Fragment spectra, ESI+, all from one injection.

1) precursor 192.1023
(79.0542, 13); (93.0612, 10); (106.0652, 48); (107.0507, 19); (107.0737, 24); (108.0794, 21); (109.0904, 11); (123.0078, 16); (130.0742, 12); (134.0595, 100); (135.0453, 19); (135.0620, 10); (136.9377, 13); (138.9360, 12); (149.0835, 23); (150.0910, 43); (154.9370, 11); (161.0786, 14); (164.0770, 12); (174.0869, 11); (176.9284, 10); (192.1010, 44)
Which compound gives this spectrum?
The ion is C11H14NO2+. (p = 0.96). Retention time: 3.1 min.
Peaks: 79.0542 C6H7+; 106.0652 C7H8N+ (loss of C4H6O2); 107.0737 C7H9N+•; 134.0595 C8H8NO+ (loss of C3H6O); 149.0835 C9H11NO+•; 150.0910 C9H12NO+ (loss of C2H2O); 192.1010 C11H14NO2+ (precursor)

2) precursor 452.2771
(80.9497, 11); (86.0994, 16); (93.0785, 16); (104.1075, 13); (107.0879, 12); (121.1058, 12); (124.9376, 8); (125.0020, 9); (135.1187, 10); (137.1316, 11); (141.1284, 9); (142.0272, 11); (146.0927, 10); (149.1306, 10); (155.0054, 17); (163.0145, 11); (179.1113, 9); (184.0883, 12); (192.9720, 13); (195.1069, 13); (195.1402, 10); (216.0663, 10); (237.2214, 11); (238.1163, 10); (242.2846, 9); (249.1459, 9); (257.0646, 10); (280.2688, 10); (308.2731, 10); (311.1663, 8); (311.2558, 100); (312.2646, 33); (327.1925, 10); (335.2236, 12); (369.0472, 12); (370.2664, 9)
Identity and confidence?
[M+H]+ of LPE 16:1, C21H42NO7P (rule-based lipid annotation). Retention time: 6.4 min.
Peaks: 137.1316 C10H17+; 142.0272 C2H9NO4P+; 163.0145 C5H8O4P+; 237.2214 C16H29O+; 242.2846 C16H36N+; 327.1925 C14H32O6P+; 335.2236 C20H31O4+

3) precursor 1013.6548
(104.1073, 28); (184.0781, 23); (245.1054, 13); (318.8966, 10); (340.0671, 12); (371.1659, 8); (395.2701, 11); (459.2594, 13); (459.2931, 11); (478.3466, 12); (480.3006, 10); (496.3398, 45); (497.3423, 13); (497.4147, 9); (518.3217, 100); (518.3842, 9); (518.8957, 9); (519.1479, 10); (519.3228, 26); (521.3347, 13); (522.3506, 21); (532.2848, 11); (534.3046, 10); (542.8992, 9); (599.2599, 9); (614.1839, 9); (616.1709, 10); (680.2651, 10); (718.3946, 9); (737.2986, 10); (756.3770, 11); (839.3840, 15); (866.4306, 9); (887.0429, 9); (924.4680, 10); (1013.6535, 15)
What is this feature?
The ion is C48H100N2NaO14P2+. Another ion of the same compound would help confirm this. (p = 0.94). Retention time: 6.9 min.
Peaks: 104.1073 C5H14NO+; 599.2599 C22H49O14P2+; 1013.6535 C48H100N2NaO14P2+ (precursor)

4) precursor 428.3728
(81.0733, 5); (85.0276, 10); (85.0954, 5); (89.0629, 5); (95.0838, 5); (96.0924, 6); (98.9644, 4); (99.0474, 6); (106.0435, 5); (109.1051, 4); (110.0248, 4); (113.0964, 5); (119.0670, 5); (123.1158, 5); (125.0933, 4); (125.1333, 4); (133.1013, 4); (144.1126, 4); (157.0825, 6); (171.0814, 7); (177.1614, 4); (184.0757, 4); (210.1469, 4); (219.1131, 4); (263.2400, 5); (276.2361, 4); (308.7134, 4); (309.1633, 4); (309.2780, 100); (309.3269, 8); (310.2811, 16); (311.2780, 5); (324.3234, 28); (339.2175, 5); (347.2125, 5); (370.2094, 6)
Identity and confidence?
The ion is C25H50NO4+. (p = 0.97). Retention time: 7.5 min.
Peaks: 85.0276 C4H5O2+; 113.0964 C7H13O+; 125.1333 C9H17+; 133.1013 C10H13+; 309.2780 C20H37O2+

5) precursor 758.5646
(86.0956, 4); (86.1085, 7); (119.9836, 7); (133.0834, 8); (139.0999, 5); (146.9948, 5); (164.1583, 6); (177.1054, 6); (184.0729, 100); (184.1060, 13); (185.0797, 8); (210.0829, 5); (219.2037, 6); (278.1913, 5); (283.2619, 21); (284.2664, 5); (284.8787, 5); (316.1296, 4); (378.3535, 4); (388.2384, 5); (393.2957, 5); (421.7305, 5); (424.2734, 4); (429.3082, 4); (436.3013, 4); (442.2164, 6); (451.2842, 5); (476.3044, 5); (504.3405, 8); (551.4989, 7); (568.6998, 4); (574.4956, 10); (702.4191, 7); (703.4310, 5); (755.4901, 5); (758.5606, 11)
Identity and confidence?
phosphatidylcholine; PC 34:2; C42H80NO8P; [M+H]+. Retention time: 8.8 min.
Peaks: 86.0956 C5H12N+; 119.9836 C2H3NO3P+; 184.0729 C5H15NO4P+; 278.1913 C20H24N+; 283.2619 C18H35O2+; 316.1296 C14H23NO5P+; 451.2842 C22H44O7P+; 758.5606 C42H81NO8P+ (precursor)

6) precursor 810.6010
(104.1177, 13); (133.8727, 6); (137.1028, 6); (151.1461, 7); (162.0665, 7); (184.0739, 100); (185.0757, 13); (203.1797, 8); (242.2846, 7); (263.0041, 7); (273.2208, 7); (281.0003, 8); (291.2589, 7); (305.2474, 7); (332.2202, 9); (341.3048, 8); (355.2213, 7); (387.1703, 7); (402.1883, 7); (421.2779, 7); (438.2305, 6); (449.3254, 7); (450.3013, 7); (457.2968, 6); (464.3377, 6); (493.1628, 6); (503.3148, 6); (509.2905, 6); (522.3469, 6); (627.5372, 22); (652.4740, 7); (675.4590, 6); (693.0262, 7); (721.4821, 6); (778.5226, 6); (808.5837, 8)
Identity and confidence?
Lipid: PC 38:4 (C46H84NO8P, [M+H]+). Retention time: 8.8 min.
Peaks: 184.0739 C5H15NO4P+; 203.1797 C15H23+; 242.2846 C16H36N+; 273.2208 C19H29O+; 305.2474 C20H33O2+; 332.2202 C20H30NO3+; 341.3048 C21H41O3+; 387.1703 C22H28O4P+; 449.3254 C27H45O5+; 464.3377 C27H46NO5+; 503.3148 C26H48O7P+; 652.4740 C37H67NO6P+

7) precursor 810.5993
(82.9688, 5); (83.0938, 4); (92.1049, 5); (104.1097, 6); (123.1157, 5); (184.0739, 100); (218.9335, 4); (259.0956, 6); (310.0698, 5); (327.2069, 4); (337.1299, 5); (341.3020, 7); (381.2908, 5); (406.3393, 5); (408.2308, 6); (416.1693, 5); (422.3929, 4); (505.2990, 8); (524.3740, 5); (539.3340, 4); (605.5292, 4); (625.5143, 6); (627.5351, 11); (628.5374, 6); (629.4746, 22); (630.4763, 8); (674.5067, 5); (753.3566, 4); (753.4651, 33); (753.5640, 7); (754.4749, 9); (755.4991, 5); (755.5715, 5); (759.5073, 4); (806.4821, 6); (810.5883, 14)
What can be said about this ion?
Fragments are those of a phosphatidylcholine. Mass fits PC 38:4, C46H84NO8P, as [M+H]+. Retention time: 9.1 min.
Peaks: 184.0739 C5H15NO4P+; 327.2069 C18H32O3P+; 524.3740 C26H55NO7P+; 625.5143 C34H74O7P+; 627.5351 C41H71O4+

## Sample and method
Species: Mus musculus
Mass spectrometer: maXis
Study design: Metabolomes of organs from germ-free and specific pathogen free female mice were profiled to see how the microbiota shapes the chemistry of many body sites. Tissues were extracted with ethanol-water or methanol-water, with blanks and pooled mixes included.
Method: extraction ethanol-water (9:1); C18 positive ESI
Genotype: germ free
Sex: female
Health: healthy
Extract: ethanol-water (9:1)
Title: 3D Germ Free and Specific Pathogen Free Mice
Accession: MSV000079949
